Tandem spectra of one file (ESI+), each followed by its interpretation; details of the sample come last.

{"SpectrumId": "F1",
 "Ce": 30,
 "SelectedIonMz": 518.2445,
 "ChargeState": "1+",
 "ions": {"55.0550": 3, "72.0814": 62, "85.0287": [6, "C4H5O2+"], "97.0286": [10, "C5H5O2+"], "101.0599": [6, "C5H9O2+"], "118.0864": 100, "119.0899": 2, "143.0706": [16, "C7H11O3+"], "203.0917": [5, "C9H15O5+"], "221.1027": [5, "C9H17O6+"]}}
Call: Level 4: C20H40NO14+. Retention 0.9 min.

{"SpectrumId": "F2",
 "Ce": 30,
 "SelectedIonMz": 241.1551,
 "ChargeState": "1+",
 "ions": {"58.0658": [4, "C3H8N+"], "70.0657": [1, "C4H8N+"], "84.0447": [1, "C4H6NO+"], "84.0811": [3, "C5H10N+"], "98.0965": [1, "C6H12N+"], "128.1071": [2, "C7H14NO+"], "144.1019": [1, "C7H14NO2+"], "196.0969": [3, "C10H14NO3+"], "241.1549": [100, "C12H21N2O3+ precursor"]}}
Call: The ion is C12H21N2O3+. Likely class: Carboxylic acids and derivatives. Retention 0.9 min.
Candidates, with the chance of each: 0.30 N,N-dimethyl-prolyl-proline, C[N+]1(C)CCCC1C(=O)N1CCCC1C(=O)O as [M]+; 0.03 CN(C)CCC=CC(=O)N1CCCC1C(=O)O as [M+H]+ (in silico); 0.67 something else

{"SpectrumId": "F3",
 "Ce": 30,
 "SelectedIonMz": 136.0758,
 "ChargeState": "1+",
 "ions": {"91.0544": [100, "C7H7+"], "104.9662": 14, "119.0493": [64, "C8H7O+"], "127.1022": 14, "136.0759": [57, "C8H10NO+ precursor"]}}
Call: The ion is C8H10NO+. May be an in-source fragment. Retention 0.9 min.

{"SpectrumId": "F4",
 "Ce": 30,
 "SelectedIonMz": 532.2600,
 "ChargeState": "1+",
 "ions": {"85.0287": [6, "C4H5O2+"], "86.0967": 80, "87.0999": 2, "97.0286": [9, "C5H5O2+"], "132.1021": 100, "133.1055": 3, "143.0705": [15, "C7H11O3+"], "185.0810": 2, "203.0916": [5, "C9H15O5+"], "221.1024": [5, "C9H17O6+"]}}
Call: Precursor ion composition C21H42NO14+; no structure assigned. Retention 0.9 min.

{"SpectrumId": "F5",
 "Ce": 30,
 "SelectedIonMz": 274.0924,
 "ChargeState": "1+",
 "ions": {"60.0451": [23, "C2H6NO+"], "84.0447": [26, "C4H6NO+"], "97.0286": [72, "C5H5O2+"], "121.0286": [100, "C7H5O2+"], "130.0501": [87, "C5H8NO3+"], "167.0342": [57, "C8H7O4+"], "197.0447": [38, "C9H9O5+"], "238.0715": [59, "C11H12NO5+"], "256.0815": [36, "C11H14NO6+"], "274.0914": [49, "C11H16NO7+ precursor"]}}
Call: The ion is C11H16NO7+. Retention 0.9 min.

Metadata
Mass spectrometer: Thermo Scientific Q Exactive Plus
